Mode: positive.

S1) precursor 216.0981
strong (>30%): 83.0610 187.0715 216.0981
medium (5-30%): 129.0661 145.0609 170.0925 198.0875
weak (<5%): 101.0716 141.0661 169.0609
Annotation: Likely formula C8H13N3O4 ([M+H]+, ion C8H14N3O4+). (p = 1.00). Retention time: 36 s.
Annotated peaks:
  83.0610 = C4H7N2+
  101.0716 = C4H9N2O+
  129.0661 = C5H9N2O2+ (loss of C3H5NO2)
  141.0661 = C6H9N2O2+ (loss of C2H5NO2)
  145.0609 = C5H9N2O3+ (loss of C3H5NO)
  169.0609 = C7H9N2O3+ (loss of CH5NO)
  170.0925 = C7H12N3O2+ (loss of CH2O2)
  187.0715 = C7H11N2O4+ (loss of CH3N)
  198.0875 = C8H12N3O3+ (loss of H2O)
  216.0981 = C8H14N3O4+ precursor
Candidates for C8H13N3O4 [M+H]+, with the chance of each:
  CC1=NC(C(=O)NC(CO)C(=O)O)CN1 (in silico): 19%
  other: 81%

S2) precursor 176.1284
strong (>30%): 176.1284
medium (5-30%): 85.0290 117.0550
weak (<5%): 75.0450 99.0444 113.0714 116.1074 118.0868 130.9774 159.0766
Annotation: The ion is C8H18NO3+. (p = 1.00). Retention time: 36 s.
Annotated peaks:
  75.0450 = C3H7O2+
  85.0290 = C4H5O2+ (loss of C4H13NO)
  99.0444 = C5H7O2+ (loss of C3H11NO)
  116.1074 = C6H14NO+ (loss of C2H4O2)
  117.0550 = C5H9O3+ (loss of C3H9N)
  118.0868 = C5H12NO2+ (loss of C3H6O)
  176.1284 = C8H18NO3+ precursor
Candidates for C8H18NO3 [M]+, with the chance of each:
  [(2R)-2-hydroxy-4-methoxy-4-oxobutyl]-trimethylazanium, COC(=O)CC(O)C[N+](C)(C)C: 10%
  (3-carboxy-2-methoxypropyl)-trimethylazanium, COC(CC(=O)O)C[N+](C)(C)C: 3%
  other: 87%

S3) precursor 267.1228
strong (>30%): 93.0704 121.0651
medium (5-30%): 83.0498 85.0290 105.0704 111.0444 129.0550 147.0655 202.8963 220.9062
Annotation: The ion is C14H19O5+. (p = 1.00). Retention time: 296 s.
Annotated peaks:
  83.0498 = C5H7O+
  85.0290 = C4H5O2+
  93.0704 = C7H9+
  105.0704 = C8H9+
  111.0444 = C6H7O2+
  121.0651 = C8H9O+
  129.0550 = C6H9O3+
  147.0655 = C6H11O4+
Candidates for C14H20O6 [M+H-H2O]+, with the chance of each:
  Cc1ccc(C2OC(CO)C(O)C(C(O)CO)O2)cc1: 6%
  Cc1ccc(C2OCC(O)C(C(O)C(O)CO)O2)cc1: 6%
  other: 88%

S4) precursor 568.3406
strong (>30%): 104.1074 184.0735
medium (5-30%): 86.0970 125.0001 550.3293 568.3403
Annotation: lysophosphatidylcholine; LPC 22:6; C30H50NO7P; [M+H]+. Double-bond position and branching are not determined. Retention time: 331 s.
Annotated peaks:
  86.0970 = C5H12N+
  104.1074 = C5H14NO+
  125.0001 = C2H6O4P+
  184.0735 = C5H15NO4P+
  568.3403 = C30H51NO7P+ precursor

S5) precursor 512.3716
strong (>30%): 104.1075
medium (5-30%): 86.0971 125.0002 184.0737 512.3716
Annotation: The ion is C25H55NO7P+. Class: Glycerophospholipids. (p = 0.99). Retention time: 340 s.
Annotated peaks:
  86.0971 = C5H12N+
  104.1075 = C5H14NO+
  125.0002 = C2H6O4P+
  184.0737 = C5H15NO4P+
  512.3716 = C25H55NO7P+ precursor

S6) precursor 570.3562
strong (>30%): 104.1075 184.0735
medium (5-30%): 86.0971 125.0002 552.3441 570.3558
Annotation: Lipid: LPC 22:5 (C30H52NO7P, [M+H]+). Retention time: 353 s.
Annotated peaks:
  86.0971 = C5H12N+
  104.1075 = C5H14NO+
  125.0002 = C2H6O4P+
  184.0735 = C5H15NO4P+
  570.3558 = C30H53NO7P+ precursor

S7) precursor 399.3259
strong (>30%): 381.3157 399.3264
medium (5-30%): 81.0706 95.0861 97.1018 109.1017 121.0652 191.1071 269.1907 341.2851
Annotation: The ion is C27H43O2+. Class: Steroids and steroid derivatives. (p = 0.99). Retention time: 498 s.
Annotated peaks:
  81.0706 = C6H9+
  95.0861 = C7H11+
  97.1018 = C7H13+
  109.1017 = C8H13+
  121.0652 = C8H9O+
  191.1071 = C12H15O2+
  269.1907 = C19H25O+
  341.2851 = C24H37O+ (loss of C3H6O)
  381.3157 = C27H41O+ (loss of H2O)
  399.3264 = C27H43O2+ precursor

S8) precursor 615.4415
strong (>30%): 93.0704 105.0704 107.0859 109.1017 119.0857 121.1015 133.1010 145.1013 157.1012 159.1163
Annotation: The ion is C41H59O4+. (p = 0.93). Retention time: 515 s.
Annotated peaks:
  93.0704 = C7H9+
  105.0704 = C8H9+
  107.0859 = C8H11+
  109.1017 = C8H13+
  119.0857 = C9H11+
  121.1015 = C9H13+
  133.1010 = C10H13+
  145.1013 = C11H13+
  157.1012 = C12H13+

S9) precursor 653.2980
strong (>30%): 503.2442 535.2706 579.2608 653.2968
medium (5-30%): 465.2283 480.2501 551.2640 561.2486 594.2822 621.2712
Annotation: Likely formula C37H40N4O7 ([M+H]+, ion C37H41N4O7+). Class: Tetrapyrroles and derivatives. (p = 0.96). Retention time: 632 s.
Annotated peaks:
  465.2283 = C28H33O6+
  480.2501 = C27H34N3O5+
  503.2442 = C31H35O6+
  579.2608 = C34H35N4O5+ (loss of C3H6O2)
  653.2968 = C37H41N4O7+ precursor
Candidates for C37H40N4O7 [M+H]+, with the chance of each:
  C=Cc1c(C)c2cc3nc(c4c5nc(cc6[nH]c(cc1[nH]2)c(C)c6CC)C(C)=C5C(=O)OC4(OC)C(=O)OC)C(CCC(=O)OC)C3C: 30%
  C=Cc1c2[nH]c(c1C)C=C1N=C(C(=C(O)C(=O)OC)C3=NC(=CC4=NC(=C2)C(C)=C4CC)C(C)=C3C(=O)OC)C(CCC(=O)OC)C1C: 24%
  CCC1=C(C=O)c2cc3[nH]c(cc4nc(c5c6[nH]c(cc1n2)c(C)c6C(=O)C5(OC)C(=O)OC)C(CCC(=O)OC)C4C)c(C)c3CC (in silico): 3%
  other: 43%

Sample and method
Organism or sample type: Stachytarpheta cayennensis
Acquired on: Q Exactive
Preparation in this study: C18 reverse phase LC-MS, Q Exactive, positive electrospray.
Run details: method: C18 reverse phase, positive mode, Q Exactive; material: plant; extract: methanol-water (4:1); latitude and longitude as deposited: 21.64 N, 158.07 W
Data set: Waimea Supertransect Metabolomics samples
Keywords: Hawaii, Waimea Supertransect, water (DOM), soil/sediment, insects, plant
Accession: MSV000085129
